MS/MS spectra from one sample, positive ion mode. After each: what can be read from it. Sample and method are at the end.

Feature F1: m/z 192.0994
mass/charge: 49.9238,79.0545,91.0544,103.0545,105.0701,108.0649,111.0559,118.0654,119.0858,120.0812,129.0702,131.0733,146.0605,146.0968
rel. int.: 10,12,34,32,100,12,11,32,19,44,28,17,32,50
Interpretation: Composition C11H14NO2+; not identified further. CE 60.
Peak assignments: 79.0545 C6H7+; 91.0544 C7H7+; 103.0545 C8H7+ (C3H7NO2 lost); 105.0701 C8H9+ (C3H5NO2 lost); 118.0654 C8H8N+ (C3H6O2 lost); 119.0858 C9H11+ (C2H3NO2 lost); 120.0812 C8H10N+ (C3H4O2 lost); 129.0702 C10H9+ (CH5NO2 lost); 131.0733 C9H9N+•; 146.0605 C9H8NO+ (C2H6O lost); 146.0968 C10H12N+ (CH2O2 lost)

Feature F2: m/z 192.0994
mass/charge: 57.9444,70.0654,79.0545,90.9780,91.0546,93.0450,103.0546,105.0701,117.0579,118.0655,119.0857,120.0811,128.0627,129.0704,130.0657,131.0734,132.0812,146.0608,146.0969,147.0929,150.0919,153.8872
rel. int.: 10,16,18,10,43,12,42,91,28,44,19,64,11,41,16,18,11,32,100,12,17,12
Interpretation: Composition C11H14NO2+; not identified further. CE 60.
Peak assignments: 70.0654 C4H8N+; 79.0545 C6H7+; 91.0546 C7H7+; 103.0546 C8H7+ (C3H7NO2 lost); 105.0701 C8H9+ (C3H5NO2 lost); 117.0579 C8H7N+•; 118.0655 C8H8N+ (C3H6O2 lost); 119.0857 C9H11+ (C2H3NO2 lost); 120.0811 C8H10N+ (C3H4O2 lost); 128.0627 C10H8+•; 129.0704 C10H9+ (CH5NO2 lost); 130.0657 C9H8N+ (C2H6O2 lost); 131.0734 C9H9N+•; 132.0812 C9H10N+ (C2H4O2 lost); 146.0608 C9H8NO+ (C2H6O lost); 146.0969 C10H12N+ (CH2O2 lost); 150.0919 C9H12NO+ (C2H2O lost)

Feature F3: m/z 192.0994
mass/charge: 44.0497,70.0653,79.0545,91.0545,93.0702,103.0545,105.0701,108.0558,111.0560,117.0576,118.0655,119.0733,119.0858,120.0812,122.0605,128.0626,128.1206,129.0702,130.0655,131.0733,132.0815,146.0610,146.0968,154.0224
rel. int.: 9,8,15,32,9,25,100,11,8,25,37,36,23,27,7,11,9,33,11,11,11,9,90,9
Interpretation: Composition C11H14NO2+; not identified further. CE 60.
Peak assignments: 44.0497 C2H6N+; 70.0653 C4H8N+; 79.0545 C6H7+; 91.0545 C7H7+; 93.0702 C7H9+ (C4H5NO2 lost); 103.0545 C8H7+ (C3H7NO2 lost); 105.0701 C8H9+ (C3H5NO2 lost); 117.0576 C8H7N+•; 118.0655 C8H8N+ (C3H6O2 lost); 119.0733 C8H9N+•; 119.0858 C9H11+ (C2H3NO2 lost); 120.0812 C8H10N+ (C3H4O2 lost); 122.0605 C7H8NO+ (C4H6O lost); 128.0626 C10H8+•; 129.0702 C10H9+ (CH5NO2 lost); 130.0655 C9H8N+ (C2H6O2 lost); 131.0733 C9H9N+•; 132.0815 C9H10N+ (C2H4O2 lost); 146.0610 C9H8NO+ (C2H6O lost); 146.0968 C10H12N+ (CH2O2 lost)

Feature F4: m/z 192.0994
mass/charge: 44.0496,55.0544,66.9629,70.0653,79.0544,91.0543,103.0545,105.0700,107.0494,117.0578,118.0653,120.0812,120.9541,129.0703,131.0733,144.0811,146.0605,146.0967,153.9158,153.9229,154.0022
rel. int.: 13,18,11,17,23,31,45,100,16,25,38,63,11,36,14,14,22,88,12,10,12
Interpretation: Composition C11H14NO2+; not identified further. CE 60.
Peak assignments: 44.0496 C2H6N+; 55.0544 C4H7+; 70.0653 C4H8N+; 79.0544 C6H7+; 91.0543 C7H7+; 103.0545 C8H7+ (C3H7NO2 lost); 105.0700 C8H9+ (C3H5NO2 lost); 107.0494 C7H7O+ (C4H7NO lost); 117.0578 C8H7N+•; 118.0653 C8H8N+ (C3H6O2 lost); 120.0812 C8H10N+ (C3H4O2 lost); 129.0703 C10H9+ (CH5NO2 lost); 131.0733 C9H9N+•; 144.0811 C10H10N+ (CH4O2 lost); 146.0605 C9H8NO+ (C2H6O lost); 146.0967 C10H12N+ (CH2O2 lost)

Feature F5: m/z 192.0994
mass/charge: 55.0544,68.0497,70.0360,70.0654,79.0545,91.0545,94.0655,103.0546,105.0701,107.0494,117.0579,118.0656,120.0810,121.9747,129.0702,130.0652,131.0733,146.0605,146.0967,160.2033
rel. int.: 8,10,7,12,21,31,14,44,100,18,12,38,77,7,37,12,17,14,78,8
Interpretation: Composition C11H14NO2+; not identified further. CE 60.
Peak assignments: 55.0544 C4H7+; 68.0497 C4H6N+; 70.0654 C4H8N+; 79.0545 C6H7+; 91.0545 C7H7+; 94.0655 C6H8N+ (C5H6O2 lost); 103.0546 C8H7+ (C3H7NO2 lost); 105.0701 C8H9+ (C3H5NO2 lost); 107.0494 C7H7O+ (C4H7NO lost); 117.0579 C8H7N+•; 118.0656 C8H8N+ (C3H6O2 lost); 120.0810 C8H10N+ (C3H4O2 lost); 129.0702 C10H9+ (CH5NO2 lost); 130.0652 C9H8N+ (C2H6O2 lost); 131.0733 C9H9N+•; 146.0605 C9H8NO+ (C2H6O lost); 146.0967 C10H12N+ (CH2O2 lost)

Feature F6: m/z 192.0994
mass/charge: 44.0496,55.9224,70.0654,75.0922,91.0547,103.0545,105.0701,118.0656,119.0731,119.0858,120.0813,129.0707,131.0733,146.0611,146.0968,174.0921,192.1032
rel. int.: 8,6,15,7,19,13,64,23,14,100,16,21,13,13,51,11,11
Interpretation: Composition C11H14NO2+; not identified further. CE 60.
Peak assignments: 44.0496 C2H6N+; 70.0654 C4H8N+; 91.0547 C7H7+; 103.0545 C8H7+ (C3H7NO2 lost); 105.0701 C8H9+ (C3H5NO2 lost); 118.0656 C8H8N+ (C3H6O2 lost); 119.0731 C8H9N+•; 119.0858 C9H11+ (C2H3NO2 lost); 120.0813 C8H10N+ (C3H4O2 lost); 129.0707 C10H9+ (CH5NO2 lost); 131.0733 C9H9N+•; 146.0611 C9H8NO+ (C2H6O lost); 146.0968 C10H12N+ (CH2O2 lost); 174.0921 C11H12NO+ (H2O lost); 192.1032 precursor

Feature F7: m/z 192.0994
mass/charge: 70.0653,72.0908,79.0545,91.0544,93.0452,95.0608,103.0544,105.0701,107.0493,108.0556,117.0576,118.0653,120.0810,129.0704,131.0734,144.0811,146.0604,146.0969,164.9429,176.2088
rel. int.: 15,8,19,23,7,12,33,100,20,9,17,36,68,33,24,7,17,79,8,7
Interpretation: Composition C11H14NO2+; not identified further. CE 60.
Peak assignments: 70.0653 C4H8N+; 79.0545 C6H7+; 91.0544 C7H7+; 103.0544 C8H7+ (C3H7NO2 lost); 105.0701 C8H9+ (C3H5NO2 lost); 107.0493 C7H7O+ (C4H7NO lost); 117.0576 C8H7N+•; 118.0653 C8H8N+ (C3H6O2 lost); 120.0810 C8H10N+ (C3H4O2 lost); 129.0704 C10H9+ (CH5NO2 lost); 131.0734 C9H9N+•; 144.0811 C10H10N+ (CH4O2 lost); 146.0604 C9H8NO+ (C2H6O lost); 146.0969 C10H12N+ (CH2O2 lost)

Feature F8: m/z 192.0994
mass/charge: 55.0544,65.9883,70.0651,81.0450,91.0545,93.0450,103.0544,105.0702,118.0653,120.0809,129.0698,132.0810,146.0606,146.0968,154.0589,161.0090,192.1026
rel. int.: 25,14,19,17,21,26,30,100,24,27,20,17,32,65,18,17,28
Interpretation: Composition C11H14NO2+; not identified further. CE 60.
Peak assignments: 55.0544 C4H7+; 70.0651 C4H8N+; 91.0545 C7H7+; 103.0544 C8H7+ (C3H7NO2 lost); 105.0702 C8H9+ (C3H5NO2 lost); 118.0653 C8H8N+ (C3H6O2 lost); 120.0809 C8H10N+ (C3H4O2 lost); 129.0698 C10H9+ (CH5NO2 lost); 132.0810 C9H10N+ (C2H4O2 lost); 146.0606 C9H8NO+ (C2H6O lost); 146.0968 C10H12N+ (CH2O2 lost); 192.1026 precursor

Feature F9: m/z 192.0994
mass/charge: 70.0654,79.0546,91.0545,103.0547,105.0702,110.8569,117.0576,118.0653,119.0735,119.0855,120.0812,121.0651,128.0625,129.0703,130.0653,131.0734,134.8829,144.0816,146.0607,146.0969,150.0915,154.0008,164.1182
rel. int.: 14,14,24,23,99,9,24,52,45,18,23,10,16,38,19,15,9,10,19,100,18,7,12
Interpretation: Composition C11H14NO2+; not identified further. CE 60.
Peak assignments: 70.0654 C4H8N+; 79.0546 C6H7+; 91.0545 C7H7+; 103.0547 C8H7+ (C3H7NO2 lost); 105.0702 C8H9+ (C3H5NO2 lost); 117.0576 C8H7N+•; 118.0653 C8H8N+ (C3H6O2 lost); 119.0735 C8H9N+•; 119.0855 C9H11+ (C2H3NO2 lost); 120.0812 C8H10N+ (C3H4O2 lost); 121.0651 C8H9O+ (C3H5NO lost); 128.0625 C10H8+•; 129.0703 C10H9+ (CH5NO2 lost); 130.0653 C9H8N+ (C2H6O2 lost); 131.0734 C9H9N+•; 144.0816 C10H10N+ (CH4O2 lost); 146.0607 C9H8NO+ (C2H6O lost); 146.0969 C10H12N+ (CH2O2 lost); 150.0915 C9H12NO+ (C2H2O lost)

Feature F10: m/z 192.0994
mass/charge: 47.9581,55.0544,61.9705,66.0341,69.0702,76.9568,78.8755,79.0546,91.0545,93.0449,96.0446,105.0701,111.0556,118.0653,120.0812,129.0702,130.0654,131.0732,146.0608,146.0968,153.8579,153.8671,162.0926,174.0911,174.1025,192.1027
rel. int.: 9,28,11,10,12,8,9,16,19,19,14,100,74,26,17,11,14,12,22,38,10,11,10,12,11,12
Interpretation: Composition C11H14NO2+; not identified further. CE 60.
Peak assignments: 55.0544 C4H7+; 66.0341 C4H4N+; 69.0702 C5H9+; 79.0546 C6H7+; 91.0545 C7H7+; 96.0446 C5H6NO+ (C6H8O lost); 105.0701 C8H9+ (C3H5NO2 lost); 118.0653 C8H8N+ (C3H6O2 lost); 120.0812 C8H10N+ (C3H4O2 lost); 129.0702 C10H9+ (CH5NO2 lost); 130.0654 C9H8N+ (C2H6O2 lost); 131.0732 C9H9N+•; 146.0608 C9H8NO+ (C2H6O lost); 146.0968 C10H12N+ (CH2O2 lost); 162.0926 C10H12NO+ (CH2O lost); 174.0911 C11H12NO+ (H2O lost); 192.1027 precursor

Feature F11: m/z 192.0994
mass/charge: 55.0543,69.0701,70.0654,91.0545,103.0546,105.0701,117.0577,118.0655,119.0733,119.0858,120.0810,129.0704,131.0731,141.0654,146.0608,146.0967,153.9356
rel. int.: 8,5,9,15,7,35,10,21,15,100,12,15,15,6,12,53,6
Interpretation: Composition C11H14NO2+; not identified further. CE 60.
Peak assignments: 55.0543 C4H7+; 69.0701 C5H9+; 70.0654 C4H8N+; 91.0545 C7H7+; 103.0546 C8H7+ (C3H7NO2 lost); 105.0701 C8H9+ (C3H5NO2 lost); 118.0655 C8H8N+ (C3H6O2 lost); 119.0733 C8H9N+•; 119.0858 C9H11+ (C2H3NO2 lost); 120.0810 C8H10N+ (C3H4O2 lost); 129.0704 C10H9+ (CH5NO2 lost); 131.0731 C9H9N+•; 146.0608 C9H8NO+ (C2H6O lost); 146.0967 C10H12N+ (CH2O2 lost)

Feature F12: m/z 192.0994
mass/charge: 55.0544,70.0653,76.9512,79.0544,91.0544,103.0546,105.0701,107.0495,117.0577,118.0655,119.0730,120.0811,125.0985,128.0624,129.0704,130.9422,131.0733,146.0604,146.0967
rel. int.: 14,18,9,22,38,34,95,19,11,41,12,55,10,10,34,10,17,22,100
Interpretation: Composition C11H14NO2+; not identified further. CE 60.
Peak assignments: 55.0544 C4H7+; 70.0653 C4H8N+; 79.0544 C6H7+; 91.0544 C7H7+; 103.0546 C8H7+ (C3H7NO2 lost); 105.0701 C8H9+ (C3H5NO2 lost); 107.0495 C7H7O+ (C4H7NO lost); 117.0577 C8H7N+•; 118.0655 C8H8N+ (C3H6O2 lost); 119.0730 C8H9N+•; 120.0811 C8H10N+ (C3H4O2 lost); 128.0624 C10H8+•; 129.0704 C10H9+ (CH5NO2 lost); 131.0733 C9H9N+•; 146.0604 C9H8NO+ (C2H6O lost); 146.0967 C10H12N+ (CH2O2 lost)

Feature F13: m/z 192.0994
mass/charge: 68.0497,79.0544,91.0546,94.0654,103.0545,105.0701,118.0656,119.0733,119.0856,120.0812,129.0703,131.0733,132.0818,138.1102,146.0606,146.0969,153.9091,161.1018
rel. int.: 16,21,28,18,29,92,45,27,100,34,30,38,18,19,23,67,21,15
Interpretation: Composition C11H14NO2+; not identified further. CE 60.
Peak assignments: 68.0497 C4H6N+; 79.0544 C6H7+; 91.0546 C7H7+; 94.0654 C6H8N+ (C5H6O2 lost); 103.0545 C8H7+ (C3H7NO2 lost); 105.0701 C8H9+ (C3H5NO2 lost); 118.0656 C8H8N+ (C3H6O2 lost); 119.0733 C8H9N+•; 119.0856 C9H11+ (C2H3NO2 lost); 120.0812 C8H10N+ (C3H4O2 lost); 129.0703 C10H9+ (CH5NO2 lost); 131.0733 C9H9N+•; 132.0818 C9H10N+ (C2H4O2 lost); 146.0606 C9H8NO+ (C2H6O lost); 146.0969 C10H12N+ (CH2O2 lost)

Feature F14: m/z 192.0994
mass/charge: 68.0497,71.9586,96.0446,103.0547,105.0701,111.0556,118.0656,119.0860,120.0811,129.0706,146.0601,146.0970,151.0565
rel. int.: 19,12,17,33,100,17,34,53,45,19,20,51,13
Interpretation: Composition C11H14NO2+; not identified further. CE 60.
Peak assignments: 68.0497 C4H6N+; 96.0446 C5H6NO+ (C6H8O lost); 103.0547 C8H7+ (C3H7NO2 lost); 105.0701 C8H9+ (C3H5NO2 lost); 118.0656 C8H8N+ (C3H6O2 lost); 119.0860 C9H11+ (C2H3NO2 lost); 120.0811 C8H10N+ (C3H4O2 lost); 129.0706 C10H9+ (CH5NO2 lost); 146.0601 C9H8NO+ (C2H6O lost); 146.0970 C10H12N+ (CH2O2 lost)

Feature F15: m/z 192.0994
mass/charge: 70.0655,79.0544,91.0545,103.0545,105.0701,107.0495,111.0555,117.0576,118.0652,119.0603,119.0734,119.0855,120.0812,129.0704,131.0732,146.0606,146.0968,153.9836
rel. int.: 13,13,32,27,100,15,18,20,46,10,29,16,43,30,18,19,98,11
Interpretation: Composition C11H14NO2+; not identified further. CE 60.
Peak assignments: 70.0655 C4H8N+; 79.0544 C6H7+; 91.0545 C7H7+; 103.0545 C8H7+ (C3H7NO2 lost); 105.0701 C8H9+ (C3H5NO2 lost); 107.0495 C7H7O+ (C4H7NO lost); 117.0576 C8H7N+•; 118.0652 C8H8N+ (C3H6O2 lost); 119.0734 C8H9N+•; 119.0855 C9H11+ (C2H3NO2 lost); 120.0812 C8H10N+ (C3H4O2 lost); 129.0704 C10H9+ (CH5NO2 lost); 131.0732 C9H9N+•; 146.0606 C9H8NO+ (C2H6O lost); 146.0968 C10H12N+ (CH2O2 lost)

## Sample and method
Organism or sample type: Bacteroides uniformis
Instrument: Thermo Orbitrap Exploris 480
Preparation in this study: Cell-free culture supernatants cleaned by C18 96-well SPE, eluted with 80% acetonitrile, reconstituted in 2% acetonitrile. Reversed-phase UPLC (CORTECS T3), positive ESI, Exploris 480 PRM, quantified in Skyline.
This injection: medium: tryptic soy broth; material: culture supernatant; strain: strain C9; chromatography: Reversed phase; CORTECS UPLC T3 (50 x 2.1mm, 1.6um); sample source: Human gut bacteria
Dataset: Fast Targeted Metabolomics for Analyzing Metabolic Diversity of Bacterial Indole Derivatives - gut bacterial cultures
